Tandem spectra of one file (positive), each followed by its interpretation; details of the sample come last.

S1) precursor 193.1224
81.034 = 100% C5H5O+
135.044 = 49% C8H7O2+ (loss of C4H10)
95.049 = 43% C6H7O+ (loss of C6H10O)
133.065 = 41% C9H9O+ (loss of C3H8O)
105.070 = 38% C8H9+ (loss of C4H8O2)
161.060 = 38%
193.122 = 33% C12H17O2+ precursor
133.101 = 27% C10H13+ (loss of C2H4O2)
91.054 = 23% C7H7+
93.070 = 21% C7H9+
83.086 = 19% C6H11+
79.054 = 19% C6H7+
147.117 = 16% C11H15+ (loss of CH2O2)
67.055 = 16% C5H7+
157.101 = 15% C12H13+ (loss of 2 H2O)
175.112 = 15% C12H15O+ (loss of H2O)
58.066 = 15%
81.070 = 14% C6H9+
Which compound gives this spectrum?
Ion formula C12H17O2+; adduct and structure open. Eluted at 4.0 min.

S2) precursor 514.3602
131.070 = 100% C6H11O3+
59.050 = 77% C3H7O+
107.049 = 16% C7H7O+
103.075 = 15% C5H11O2+
117.091 = 8% C6H13O2+
105.034 = 6% C7H5O+
259.180 = 5%
132.074 = 5%
189.112 = 5% C9H17O4+
447.349 = 4%
218.125 = 4%
213.092 = 3%
112.112 = 3%
175.133 = 3%
287.175 = 3%
217.123 = 3%
57.034 = 3%
What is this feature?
C24H52NO10+; most likely C24H48O10 as [M+NH4]+. No structure assigned. Eluted at 4.0 min.
Possible structures for C24H48O10 [M+NH4]+ (probability): CC(O)COC(C)COC(C)COC(C)COC(C)COC(C)COC(C)COC(C)C(=O)O (in silico) (0.16) | CC(O)COC(C)COC(C)COC(C)C(=O)OC(C)COC(C)COC(C)COC(C)CO (0.08) | CC(O)COC(C)COC(C)COC(C)COC(C)COC(C)COC(C)COCCC(=O)O (0.04) | none of these (0.72)

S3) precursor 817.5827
355.263 = 100% C24H35O2+
373.274 = 66% C24H37O3+
159.117 = 24% C12H15+
356.267 = 23%
337.252 = 18% C24H33O+
391.284 = 18% C24H39O4+
374.277 = 14%
161.133 = 10% C12H17+
147.117 = 9% C11H15+
145.101 = 7% C11H13+
173.132 = 7% C13H17+
105.070 = 7% C8H9+
319.242 = 7% C24H31+
199.148 = 7% C15H19+
133.101 = 6% C10H13+
135.117 = 6% C10H15+
81.069 = 5% C6H9+
213.164 = 5% C16H21+
What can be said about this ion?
Ion formula C48H81O10+; adduct and structure open. Eluted at 4.1 min.
Possible structures for C24H40O5 [2M+H]+ (probability): Muricholic acid, CC(CCC(=O)O)C1CCC2C3C(O)C(O)C4CC(O)CCC4(C)C3CCC12C (0.30) | none of these (0.70)

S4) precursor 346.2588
95.086 = 100% C7H11+
81.070 = 99% C6H9+
275.200 = 87% C18H27O2+ (loss of H9NO3)
67.055 = 84% C5H7+
93.070 = 76% C7H9+
293.210 = 75% C18H29O3+ (loss of 2 H2O + NH3)
69.070 = 64% C5H9+
133.101 = 54% C10H13+
109.101 = 51% C8H13+
107.086 = 49% C8H11+
79.054 = 47% C6H7+
83.086 = 44% C6H11+
121.101 = 44% C9H13+
139.112 = 44% C9H15O+
123.080 = 42% C8H11O+
135.117 = 42% C10H15+
125.096 = 41% C8H13O+
71.086 = 40% C5H11+
Identity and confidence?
C18H36NO5+; most likely C18H32O5 as [M+NH4]+. No structure assigned. Eluted at 4.0 min.

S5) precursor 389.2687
189.112 = 100% C9H17O4+
125.096 = 69% C8H13O+
109.101 = 61% C8H13+
173.118 = 56% C9H17O3+
353.247 = 54% C24H33O2+ (loss of 2 H2O)
95.086 = 51% C7H11+
81.070 = 46% C6H9+
97.101 = 43% C7H13+
155.107 = 42% C9H15O2+
335.237 = 38% C24H31O+ (loss of 3 H2O)
67.055 = 35% C5H7+
105.034 = 35% C7H5O+
371.258 = 32% C24H35O3+ (loss of H2O)
107.086 = 30% C8H11+
93.070 = 30% C7H9+
171.102 = 25% C9H15O3+
121.101 = 24% C9H13+
279.196 = 24% C17H27O3+
Best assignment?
Ion formula C24H37O4+; adduct and structure open. Eluted at 4.0 min.

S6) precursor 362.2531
291.195 = 100% C18H27O3+ (loss of H9NO3)
125.096 = 87% C8H13O+
289.180 = 73%
97.101 = 68% C7H13+
107.086 = 60% C8H11+
81.070 = 60% C6H9+
95.086 = 59% C7H11+
67.055 = 54% C5H7+
189.112 = 50% C9H17O4+
109.101 = 46% C8H13+
93.070 = 43% C7H9+
167.070 = 43% C9H11O3+
193.122 = 42% C12H17O2+
163.112 = 41% C11H15O+
99.080 = 41% C6H11O+
309.206 = 40% C18H29O4+ (loss of 2 H2O + NH3)
71.086 = 40% C5H11+
209.117 = 38%
Annotation?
Ion formula C18H36NO6+; adduct and structure open. Eluted at 4.0 min.

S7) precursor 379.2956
361.285 = 100% C22H37N2O2+ (loss of H2O)
72.081 = 59% C4H10N+
344.258 = 43% C22H34NO2+ (loss of H2O + NH3)
379.295 = 27% C22H39N2O3+ precursor
362.289 = 26%
81.070 = 15% C6H9+
245.190 = 14% C17H25O+
67.055 = 13% C5H7+
147.080 = 13% C10H11O+
175.076 = 13% C11H11O2+
273.184 = 13%
290.211 = 13% C18H28NO2+ (loss of C4H11NO)
345.262 = 12%
163.075 = 12% C10H11O2+
151.075 = 9% C9H11O2+
217.123 = 8%
255.174 = 8%
227.179 = 8%
Annotation?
C22H39N2O3+; most likely C22H38N2O3 as [M+H]+. No structure assigned. Eluted at 3.9 min.

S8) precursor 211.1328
81.034 = 100% C5H5O+
193.122 = 54% C12H17O2+ (loss of H2O)
83.086 = 48% C6H11+
95.049 = 40% C6H7O+
83.049 = 33% C5H7O+
175.112 = 24% C12H15O+ (loss of 2 H2O)
211.133 = 24% C12H19O3+ precursor
91.054 = 23% C7H7+
157.101 = 22% C12H13+ (loss of 3 H2O)
81.070 = 22% C6H9+
119.085 = 20% C9H11+ (loss of C3H8O3)
147.117 = 20% C11H15+ (loss of CH2O2 + H2O)
79.054 = 19% C6H7+
105.070 = 19% C8H9+
111.080 = 17% C7H11O+
93.070 = 15% C7H9+
67.055 = 15% C5H7+
133.101 = 15% C10H13+ (loss of C2H6O3)
What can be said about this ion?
Ion formula C12H19O3+; adduct and structure open. Eluted at 4.0 min.

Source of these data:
Organism or sample type: Mus musculus
MS platform: Q Exactive
Sample: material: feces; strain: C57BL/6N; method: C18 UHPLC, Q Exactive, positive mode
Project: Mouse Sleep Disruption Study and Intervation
